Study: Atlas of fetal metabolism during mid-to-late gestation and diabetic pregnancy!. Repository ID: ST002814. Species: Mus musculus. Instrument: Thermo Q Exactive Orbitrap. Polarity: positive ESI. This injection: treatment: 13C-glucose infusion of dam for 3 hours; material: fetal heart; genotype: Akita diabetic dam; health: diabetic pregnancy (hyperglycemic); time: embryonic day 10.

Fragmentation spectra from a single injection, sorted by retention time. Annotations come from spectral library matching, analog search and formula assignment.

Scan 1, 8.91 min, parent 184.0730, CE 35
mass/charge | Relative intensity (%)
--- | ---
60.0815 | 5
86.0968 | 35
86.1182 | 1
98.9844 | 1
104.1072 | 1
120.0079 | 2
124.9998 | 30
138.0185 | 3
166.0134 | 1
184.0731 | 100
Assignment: The ion is C5H15NO4P+. (p = 1.00).
Peaks: 184.0731: C5H15NO4P+ (precursor) | 124.9998: C2H6O4P+ (C3H9N lost) | 86.0968: C5H12N+ (H3PO4 lost) | 60.0815: C3H10N+ (C2H5O4P lost)

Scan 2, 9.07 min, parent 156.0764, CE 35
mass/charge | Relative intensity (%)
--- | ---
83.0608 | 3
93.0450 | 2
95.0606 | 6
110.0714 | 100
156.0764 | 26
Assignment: Best structure, with high confidence: histidine, NC(Cc1c[nH]cn1)C(=O)O (C6H9N3O2, [M+H]+). Class: Carboxylic acids and derivatives. (p = 0.91).
Peaks: 156.0764: C6H10N3O2+ (precursor) | 110.0714: C5H8N3+ histidine immonium | 95.0606: C5H7N2+ (CH3NO2 lost)
Chance of each structure for C6H9N3O2 [M+H]+: histidine, NC(Cc1c[nH]cn1)C(=O)O: 0.91 | something else: 0.09

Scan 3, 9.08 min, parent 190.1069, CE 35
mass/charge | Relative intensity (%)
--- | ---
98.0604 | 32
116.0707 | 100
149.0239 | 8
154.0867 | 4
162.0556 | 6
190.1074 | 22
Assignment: The ion is C8H16NO4+. Class: Carboxylic acids and derivatives. (p = 1.00).
Peaks: 190.1074: C8H16NO4+ (precursor) | 116.0707: C5H10NO2+ (C3H6O2 lost) | 98.0604: C5H8NO+ (C3H8O3 lost)

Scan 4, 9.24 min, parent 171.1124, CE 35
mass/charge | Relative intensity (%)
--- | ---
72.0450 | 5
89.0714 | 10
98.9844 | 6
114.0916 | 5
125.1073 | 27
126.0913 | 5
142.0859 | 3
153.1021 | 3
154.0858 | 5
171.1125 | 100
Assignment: The ion is C8H15N2O2+. (p = 0.99).
Peaks: 171.1125: C8H15N2O2+ (precursor) | 154.0858: C8H12NO2+ (NH3 lost) | 153.1021: C8H13N2O+ (H2O lost) | 142.0859: C7H12NO2+ (CH3N lost) | 126.0913: C7H12NO+ (CH3NO lost) | 125.1073: C7H13N2+ (CH2O2 lost) | 114.0916: C6H12NO+ (C2H3NO lost) | 89.0714: C3H9N2O+ (C5H6O lost) | 72.0450: C3H6NO+ (C5H9NO lost)
Chance of each structure for C8H14N2O2 [M+H]+: 1,5-diazecane-2,6-dione, O=C1CCCCNC(=O)CCN1: 0.10 | something else: 0.90

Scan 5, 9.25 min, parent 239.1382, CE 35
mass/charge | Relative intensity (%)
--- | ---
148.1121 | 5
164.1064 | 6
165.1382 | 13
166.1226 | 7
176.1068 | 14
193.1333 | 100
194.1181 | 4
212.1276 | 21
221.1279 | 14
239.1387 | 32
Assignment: The ion is C12H19N2O3+. Class: Carboxylic acids and derivatives. (p = 0.98).
Peaks: 239.1387: C12H19N2O3+ (precursor) | 221.1279: C12H17N2O2+ (H2O lost) | 212.1276: C11H18NO3+ (HCN lost) | 194.1181: C11H16NO2+ (CH3NO lost) | 193.1333: C11H17N2O+ (CH2O2 lost) | 176.1068: C11H14NO+ (CH5NO2 lost) | 166.1226: C10H16NO+ (C2H3NO2 lost) | 165.1382: C10H17N2+ (C2H2O3 lost) | 164.1064: C10H14NO+ (C2H5NO2 lost) | 148.1121: C10H14N+ (C2H5NO3 lost)
Chance of each structure for C12H18N2O3 [M+H]+: O=C(O)C1C2CNCC(C2)C2CCCC(=O)N21: 0.04 | 2-amino-6-(2-formyl-5-methylpyrrol-1-yl)hexanoic acid, Cc1ccc(C=O)n1CCCCC(N)C(=O)O (in silico): 0.04 | O=C(O)C1CC2(CN1)CC1(CCCC1)NC2=O: 0.03 | something else: 0.89

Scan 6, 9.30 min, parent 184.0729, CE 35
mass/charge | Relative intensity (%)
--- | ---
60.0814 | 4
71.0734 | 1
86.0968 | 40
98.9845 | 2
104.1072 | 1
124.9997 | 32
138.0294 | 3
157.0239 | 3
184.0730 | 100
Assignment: The ion is C5H15NO4P+. (p = 1.00).
Peaks: 184.0730: C5H15NO4P+ (precursor) | 124.9997: C2H6O4P+ (C3H9N lost) | 86.0968: C5H12N+ (H3PO4 lost) | 60.0814: C3H10N+ (C2H5O4P lost)

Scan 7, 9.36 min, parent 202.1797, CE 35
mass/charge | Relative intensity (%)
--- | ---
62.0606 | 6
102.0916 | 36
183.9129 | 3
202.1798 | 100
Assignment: The ion is C11H24NO2+. (p = 0.98).
Peaks: 202.1798: C11H24NO2+ (precursor) | 102.0916: C5H12NO+ (C6H12O lost) | 62.0606: C2H8NO+ (C9H16O lost)
Chance of each structure for C11H23NO2 [M+H]+: 4-Hydroxy-1-(2-hydroxyethyl)-2,2,6,6-tetramethylpiperidine, CC1(C)CC(O)CC(C)(C)N1CCO: 0.23 | something else: 0.77

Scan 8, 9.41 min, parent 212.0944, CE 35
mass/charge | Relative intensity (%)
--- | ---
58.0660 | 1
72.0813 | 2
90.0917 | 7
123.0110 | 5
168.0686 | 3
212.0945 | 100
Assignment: The ion is C7H18NO4S+. (p = 1.00).
Peaks: 212.0945: C7H18NO4S+ (precursor) | 168.0686: C5H14NO3S+ (C2H4O lost) | 123.0110: C3H7O3S+ (C4H11NO lost) | 90.0917: C4H12NO+ (C3H6O3S lost) | 72.0813: C4H10N+ (C3H8O4S lost) | 58.0660: C3H8N+ (C4H10O4S lost)

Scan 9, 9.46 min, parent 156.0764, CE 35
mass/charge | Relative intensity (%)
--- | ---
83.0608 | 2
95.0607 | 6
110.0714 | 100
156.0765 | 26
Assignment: histidine, C6H9N3O2, [M+H]+, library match (level 2). SMILES NC(Cc1cnc[nH]1)C(=O)O.
Peaks: 156.0765: C6H10N3O2+ (precursor) | 110.0714: C5H8N3+ histidine immonium | 95.0607: C5H7N2+ (CH3NO2 lost) | 83.0608: C4H7N2+ from *Cc1cnc[nH]1

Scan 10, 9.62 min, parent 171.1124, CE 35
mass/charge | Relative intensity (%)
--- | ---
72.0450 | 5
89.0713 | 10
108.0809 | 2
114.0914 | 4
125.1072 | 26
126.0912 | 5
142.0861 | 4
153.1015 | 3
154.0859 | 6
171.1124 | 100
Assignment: The ion is C8H15N2O2+. (p = 0.99).
Peaks: 171.1124: C8H15N2O2+ (precursor) | 154.0859: C8H12NO2+ (NH3 lost) | 153.1015: C8H13N2O+ (H2O lost) | 142.0861: C7H12NO2+ (CH3N lost) | 126.0912: C7H12NO+ (CH3NO lost) | 125.1072: C7H13N2+ (CH2O2 lost) | 114.0914: C6H12NO+ (C2H3NO lost) | 108.0809: C7H10N+ (CH5NO2 lost) | 89.0713: C3H9N2O+ (C5H6O lost) | 72.0450: C3H6NO+ (C5H9NO lost)
Chance of each structure for C8H14N2O2 [M+H]+: 1,5-diazecane-2,6-dione, O=C1CCCCNC(=O)CCN1: 0.10 | something else: 0.90

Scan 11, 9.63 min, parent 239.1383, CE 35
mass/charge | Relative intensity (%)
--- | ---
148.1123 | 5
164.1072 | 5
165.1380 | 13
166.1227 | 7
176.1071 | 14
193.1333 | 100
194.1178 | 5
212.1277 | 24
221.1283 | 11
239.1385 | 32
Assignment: The ion is C12H19N2O3+. Class: Carboxylic acids and derivatives. (p = 0.98).
Peaks: 239.1385: C12H19N2O3+ (precursor) | 221.1283: C12H17N2O2+ (H2O lost) | 212.1277: C11H18NO3+ (HCN lost) | 194.1178: C11H16NO2+ (CH3NO lost) | 193.1333: C11H17N2O+ (CH2O2 lost) | 176.1071: C11H14NO+ (CH5NO2 lost) | 166.1227: C10H16NO+ (C2H3NO2 lost) | 165.1380: C10H17N2+ (C2H2O3 lost) | 164.1072: C10H14NO+ (C2H5NO2 lost) | 148.1123: C10H14N+ (C2H5NO3 lost)
Chance of each structure for C12H18N2O3 [M+H]+: O=C(O)C1C2CNCC(C2)C2CCCC(=O)N21: 0.04 | 2-amino-6-(2-formyl-5-methylpyrrol-1-yl)hexanoic acid, Cc1ccc(C=O)n1CCCCC(N)C(=O)O (in silico): 0.04 | O=C(O)C1CC2(CN1)CC1(CCCC1)NC2=O: 0.03 | something else: 0.89

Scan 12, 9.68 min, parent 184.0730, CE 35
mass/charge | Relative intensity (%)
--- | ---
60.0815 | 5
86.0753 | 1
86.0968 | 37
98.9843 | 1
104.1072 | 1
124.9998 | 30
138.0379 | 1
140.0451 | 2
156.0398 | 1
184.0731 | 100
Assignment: The ion is C5H15NO4P+. (p = 1.00).
Peaks: 184.0731: C5H15NO4P+ (precursor) | 124.9998: C2H6O4P+ (C3H9N lost) | 86.0968: C5H12N+ (H3PO4 lost) | 60.0815: C3H10N+ (C2H5O4P lost)

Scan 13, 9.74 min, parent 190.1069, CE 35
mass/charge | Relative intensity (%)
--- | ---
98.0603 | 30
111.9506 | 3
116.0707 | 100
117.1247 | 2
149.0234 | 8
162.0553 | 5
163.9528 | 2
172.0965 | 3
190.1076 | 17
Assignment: The ion is C8H16NO4+. Class: Carboxylic acids and derivatives. (p = 1.00).
Peaks: 190.1076: C8H16NO4+ (precursor) | 116.0707: C5H10NO2+ (C3H6O2 lost) | 98.0603: C5H8NO+ (C3H8O3 lost)

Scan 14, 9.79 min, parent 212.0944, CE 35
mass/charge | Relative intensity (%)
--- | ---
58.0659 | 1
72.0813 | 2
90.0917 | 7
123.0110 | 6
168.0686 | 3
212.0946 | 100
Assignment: The ion is C7H18NO4S+. Class: Organic sulfonic acids and derivatives. (p = 1.00).
Peaks: 212.0946: C7H18NO4S+ (precursor) | 168.0686: C5H14NO3S+ (C2H4O lost) | 123.0110: C3H7O3S+ (C4H11NO lost) | 90.0917: C4H12NO+ (C3H6O3S lost) | 72.0813: C4H10N+ (C3H8O4S lost) | 58.0659: C3H8N+ (C4H10O4S lost)

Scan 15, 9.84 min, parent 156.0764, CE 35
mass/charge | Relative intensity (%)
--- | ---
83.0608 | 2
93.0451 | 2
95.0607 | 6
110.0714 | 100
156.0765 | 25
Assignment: Best structure, with high confidence: histidine, NC(Cc1c[nH]cn1)C(=O)O (C6H9N3O2, [M+H]+). Class: Carboxylic acids and derivatives. (p = 0.91).
Peaks: 156.0765: C6H10N3O2+ (precursor) | 110.0714: C5H8N3+ histidine immonium | 95.0607: C5H7N2+ (CH3NO2 lost)
Chance of each structure for C6H9N3O2 [M+H]+: histidine, NC(Cc1c[nH]cn1)C(=O)O: 0.91 | something else: 0.09

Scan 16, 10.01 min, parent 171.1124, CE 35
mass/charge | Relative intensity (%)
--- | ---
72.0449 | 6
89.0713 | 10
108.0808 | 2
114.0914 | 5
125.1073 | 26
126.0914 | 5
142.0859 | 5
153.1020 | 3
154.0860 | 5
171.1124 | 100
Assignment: The ion is C8H15N2O2+. (p = 0.99).
Peaks: 171.1124: C8H15N2O2+ (precursor) | 154.0860: C8H12NO2+ (NH3 lost) | 153.1020: C8H13N2O+ (H2O lost) | 142.0859: C7H12NO2+ (CH3N lost) | 126.0914: C7H12NO+ (CH3NO lost) | 125.1073: C7H13N2+ (CH2O2 lost) | 114.0914: C6H12NO+ (C2H3NO lost) | 108.0808: C7H10N+ (CH5NO2 lost) | 89.0713: C3H9N2O+ (C5H6O lost) | 72.0449: C3H6NO+ (C5H9NO lost)
Chance of each structure for C8H14N2O2 [M+H]+: 1,5-diazecane-2,6-dione, O=C1CCCCNC(=O)CCN1: 0.10 | something else: 0.90

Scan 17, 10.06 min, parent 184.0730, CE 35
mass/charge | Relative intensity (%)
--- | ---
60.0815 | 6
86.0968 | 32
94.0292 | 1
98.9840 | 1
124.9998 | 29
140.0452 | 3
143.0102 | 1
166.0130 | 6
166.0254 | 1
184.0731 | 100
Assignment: The ion is C5H15NO4P+. (p = 1.00).
Peaks: 184.0731: C5H15NO4P+ (precursor) | 124.9998: C2H6O4P+ (C3H9N lost) | 94.0292: C5H4NO+ (H11O3P lost) | 86.0968: C5H12N+ (H3PO4 lost) | 60.0815: C3H10N+ (C2H5O4P lost)

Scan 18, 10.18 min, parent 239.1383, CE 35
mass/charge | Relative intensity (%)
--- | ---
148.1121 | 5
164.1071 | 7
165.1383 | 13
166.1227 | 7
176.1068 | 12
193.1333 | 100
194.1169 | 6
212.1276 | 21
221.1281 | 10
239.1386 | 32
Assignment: The ion is C12H19N2O3+. (p = 0.98).
Peaks: 239.1386: C12H19N2O3+ (precursor) | 221.1281: C12H17N2O2+ (H2O lost) | 212.1276: C11H18NO3+ (HCN lost) | 194.1169: C11H16NO2+ (CH3NO lost) | 193.1333: C11H17N2O+ (CH2O2 lost) | 176.1068: C11H14NO+ (CH5NO2 lost) | 166.1227: C10H16NO+ (C2H3NO2 lost) | 165.1383: C10H17N2+ (C2H2O3 lost) | 164.1071: C10H14NO+ (C2H5NO2 lost) | 148.1121: C10H14N+ (C2H5NO3 lost)
Chance of each structure for C12H18N2O3 [M+H]+: O=C(O)C1C2CNCC(C2)C2CCCC(=O)N21: 0.04 | 2-amino-6-(2-formyl-5-methylpyrrol-1-yl)hexanoic acid, Cc1ccc(C=O)n1CCCCC(N)C(=O)O (in silico): 0.04 | O=C(O)C1CC2(CN1)CC1(CCCC1)NC2=O: 0.03 | something else: 0.89

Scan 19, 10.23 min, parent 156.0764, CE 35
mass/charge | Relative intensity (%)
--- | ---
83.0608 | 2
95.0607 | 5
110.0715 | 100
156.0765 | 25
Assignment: Best structure, with high confidence: histidine, NC(Cc1c[nH]cn1)C(=O)O (C6H9N3O2, [M+H]+). Class: Carboxylic acids and derivatives. (p = 0.90).
Peaks: 156.0765: C6H10N3O2+ (precursor) | 110.0715: C5H8N3+ histidine immonium | 95.0607: C5H7N2+ (CH3NO2 lost)
Chance of each structure for C6H9N3O2 [M+H]+: histidine, NC(Cc1c[nH]cn1)C(=O)O: 0.90 | something else: 0.10

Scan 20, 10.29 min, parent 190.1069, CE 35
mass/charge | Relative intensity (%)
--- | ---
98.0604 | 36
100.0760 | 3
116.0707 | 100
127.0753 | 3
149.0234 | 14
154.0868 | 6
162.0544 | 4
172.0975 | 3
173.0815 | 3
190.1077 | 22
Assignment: The ion is C8H16NO4+. Class: Carboxylic acids and derivatives. (p = 1.00).
Peaks: 190.1077: C8H16NO4+ (precursor) | 154.0868: C8H12NO2+ (2 H2O lost) | 116.0707: C5H10NO2+ (C3H6O2 lost) | 98.0604: C5H8NO+ (C3H8O3 lost)

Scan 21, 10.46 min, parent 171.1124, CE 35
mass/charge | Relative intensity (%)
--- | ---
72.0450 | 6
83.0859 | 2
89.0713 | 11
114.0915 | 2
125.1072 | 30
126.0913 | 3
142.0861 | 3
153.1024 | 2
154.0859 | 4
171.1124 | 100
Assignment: The ion is C8H15N2O2+. (p = 0.99).
Peaks: 171.1124: C8H15N2O2+ (precursor) | 154.0859: C8H12NO2+ (NH3 lost) | 153.1024: C8H13N2O+ (H2O lost) | 142.0861: C7H12NO2+ (CH3N lost) | 126.0913: C7H12NO+ (CH3NO lost) | 125.1072: C7H13N2+ (CH2O2 lost) | 114.0915: C6H12NO+ (C2H3NO lost) | 89.0713: C3H9N2O+ (C5H6O lost) | 83.0859: C6H11+ (C2H4N2O2 lost) | 72.0450: C3H6NO+ (C5H9NO lost)
Chance of each structure for C8H14N2O2 [M+H]+: 1,5-diazecane-2,6-dione, O=C1CCCCNC(=O)CCN1: 0.10 | something else: 0.90

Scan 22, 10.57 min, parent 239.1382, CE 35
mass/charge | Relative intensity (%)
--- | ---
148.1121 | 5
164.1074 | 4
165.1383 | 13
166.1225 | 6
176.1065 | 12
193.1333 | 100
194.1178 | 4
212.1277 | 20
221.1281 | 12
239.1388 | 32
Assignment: The ion is C12H19N2O3+. Class: Carboxylic acids and derivatives. (p = 0.98).
Peaks: 239.1388: C12H19N2O3+ (precursor) | 221.1281: C12H17N2O2+ (H2O lost) | 212.1277: C11H18NO3+ (HCN lost) | 194.1178: C11H16NO2+ (CH3NO lost) | 193.1333: C11H17N2O+ (CH2O2 lost) | 176.1065: C11H14NO+ (CH5NO2 lost) | 166.1225: C10H16NO+ (C2H3NO2 lost) | 165.1383: C10H17N2+ (C2H2O3 lost) | 164.1074: C10H14NO+ (C2H5NO2 lost) | 148.1121: C10H14N+ (C2H5NO3 lost)
Chance of each structure for C12H18N2O3 [M+H]+: O=C(O)C1C2CNCC(C2)C2CCCC(=O)N21: 0.04 | 2-amino-6-(2-formyl-5-methylpyrrol-1-yl)hexanoic acid, Cc1ccc(C=O)n1CCCCC(N)C(=O)O (in silico): 0.04 | O=C(O)C1CC2(CN1)CC1(CCCC1)NC2=O: 0.03 | something else: 0.89

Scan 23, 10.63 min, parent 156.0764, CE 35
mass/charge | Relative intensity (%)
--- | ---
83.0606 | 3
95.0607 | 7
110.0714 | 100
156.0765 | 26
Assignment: Best structure, with high confidence: histidine, NC(Cc1c[nH]cn1)C(=O)O (C6H9N3O2, [M+H]+). Class: Carboxylic acids and derivatives. (p = 0.91).
Peaks: 156.0765: C6H10N3O2+ (precursor) | 110.0714: C5H8N3+ histidine immonium | 95.0607: C5H7N2+ (CH3NO2 lost)
Chance of each structure for C6H9N3O2 [M+H]+: histidine, NC(Cc1c[nH]cn1)C(=O)O: 0.91 | something else: 0.09

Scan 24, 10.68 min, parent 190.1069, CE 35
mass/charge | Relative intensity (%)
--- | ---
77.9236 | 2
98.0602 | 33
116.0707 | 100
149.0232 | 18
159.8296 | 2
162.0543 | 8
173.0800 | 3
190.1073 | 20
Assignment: The ion is C8H16NO4+. Class: Carboxylic acids and derivatives. (p = 1.00).
Peaks: 190.1073: C8H16NO4+ (precursor) | 116.0707: C5H10NO2+ (C3H6O2 lost) | 98.0602: C5H8NO+ (C3H8O3 lost)

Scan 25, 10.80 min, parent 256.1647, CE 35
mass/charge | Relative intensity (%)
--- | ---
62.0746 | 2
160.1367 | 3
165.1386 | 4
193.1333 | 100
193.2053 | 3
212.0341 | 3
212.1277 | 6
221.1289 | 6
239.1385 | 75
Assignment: Ion C12H22N3O3+, likely [M+NH4]+ of C12H18N2O3; structure open. (p = 0.94).
Peaks: 239.1385: C12H19N2O3+ (NH3 lost) | 221.1289: C12H17N2O2+ (H2O + NH3 lost) | 212.1277: C11H18NO3+ (CH4N2 lost) | 193.1333: C11H17N2O+ (CH5NO2 lost) | 165.1386: C10H17N2+ (C2H5NO3 lost)

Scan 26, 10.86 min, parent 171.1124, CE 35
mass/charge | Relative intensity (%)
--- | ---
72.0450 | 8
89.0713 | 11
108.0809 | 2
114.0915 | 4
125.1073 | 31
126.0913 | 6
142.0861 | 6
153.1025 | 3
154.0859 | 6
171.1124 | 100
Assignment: The ion is C8H15N2O2+. (p = 0.99).
Peaks: 171.1124: C8H15N2O2+ (precursor) | 154.0859: C8H12NO2+ (NH3 lost) | 153.1025: C8H13N2O+ (H2O lost) | 142.0861: C7H12NO2+ (CH3N lost) | 126.0913: C7H12NO+ (CH3NO lost) | 125.1073: C7H13N2+ (CH2O2 lost) | 114.0915: C6H12NO+ (C2H3NO lost) | 108.0809: C7H10N+ (CH5NO2 lost) | 89.0713: C3H9N2O+ (C5H6O lost) | 72.0450: C3H6NO+ (C5H9NO lost)
Chance of each structure for C8H14N2O2 [M+H]+: 1,5-diazecane-2,6-dione, O=C1CCCCNC(=O)CCN1: 0.10 | something else: 0.90

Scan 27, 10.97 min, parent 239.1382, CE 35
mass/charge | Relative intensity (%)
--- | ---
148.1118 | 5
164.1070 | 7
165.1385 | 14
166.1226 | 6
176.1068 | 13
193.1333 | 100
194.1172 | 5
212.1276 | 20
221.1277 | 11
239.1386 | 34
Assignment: The ion is C12H19N2O3+. Class: Carboxylic acids and derivatives. (p = 0.98).
Peaks: 239.1386: C12H19N2O3+ (precursor) | 221.1277: C12H17N2O2+ (H2O lost) | 212.1276: C11H18NO3+ (HCN lost) | 194.1172: C11H16NO2+ (CH3NO lost) | 193.1333: C11H17N2O+ (CH2O2 lost) | 176.1068: C11H14NO+ (CH5NO2 lost) | 166.1226: C10H16NO+ (C2H3NO2 lost) | 165.1385: C10H17N2+ (C2H2O3 lost) | 164.1070: C10H14NO+ (C2H5NO2 lost) | 148.1118: C10H14N+ (C2H5NO3 lost)
Chance of each structure for C12H18N2O3 [M+H]+: O=C(O)C1C2CNCC(C2)C2CCCC(=O)N21: 0.04 | 2-amino-6-(2-formyl-5-methylpyrrol-1-yl)hexanoic acid, Cc1ccc(C=O)n1CCCCC(N)C(=O)O (in silico): 0.04 | O=C(O)C1CC2(CN1)CC1(CCCC1)NC2=O: 0.03 | something else: 0.89

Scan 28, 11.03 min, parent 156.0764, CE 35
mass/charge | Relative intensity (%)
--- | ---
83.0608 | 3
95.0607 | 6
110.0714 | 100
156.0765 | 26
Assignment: Best structure, with high confidence: histidine, NC(Cc1c[nH]cn1)C(=O)O (C6H9N3O2, [M+H]+). Class: Carboxylic acids and derivatives. (p = 0.91).
Peaks: 156.0765: C6H10N3O2+ (precursor) | 110.0714: C5H8N3+ histidine immonium | 95.0607: C5H7N2+ (CH3NO2 lost)
Chance of each structure for C6H9N3O2 [M+H]+: histidine, NC(Cc1c[nH]cn1)C(=O)O: 0.91 | something else: 0.09

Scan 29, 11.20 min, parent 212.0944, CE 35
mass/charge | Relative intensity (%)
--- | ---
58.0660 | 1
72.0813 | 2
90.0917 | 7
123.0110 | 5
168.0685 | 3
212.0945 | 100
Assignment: The ion is C7H18NO4S+. Class: Organic sulfonic acids and derivatives. (p = 1.00).
Peaks: 212.0945: C7H18NO4S+ (precursor) | 168.0685: C5H14NO3S+ (C2H4O lost) | 123.0110: C3H7O3S+ (C4H11NO lost) | 90.0917: C4H12NO+ (C3H6O3S lost) | 72.0813: C4H10N+ (C3H8O4S lost) | 58.0660: C3H8N+ (C4H10O4S lost)

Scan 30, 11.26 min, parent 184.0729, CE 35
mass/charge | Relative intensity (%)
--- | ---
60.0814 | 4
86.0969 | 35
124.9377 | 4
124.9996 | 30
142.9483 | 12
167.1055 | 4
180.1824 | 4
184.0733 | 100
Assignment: Best structure, with high confidence: Phosphocholine, C[N+](C)(C)CCOP(=O)([O-])O (C5H15NO4P, [M]+). (p = 0.93).
Peaks: 184.0733: C5H15NO4P+ (precursor) | 124.9996: C2H6O4P+ (C3H9N lost) | 86.0969: C5H12N+ (H3PO4 lost) | 60.0814: C3H10N+ protonated trimethylamine
Chance of each structure for C5H14NO4P [M]+: Phosphocholine, C[N+](C)(C)CCOP(=O)([O-])O: 0.93 | something else: 0.07
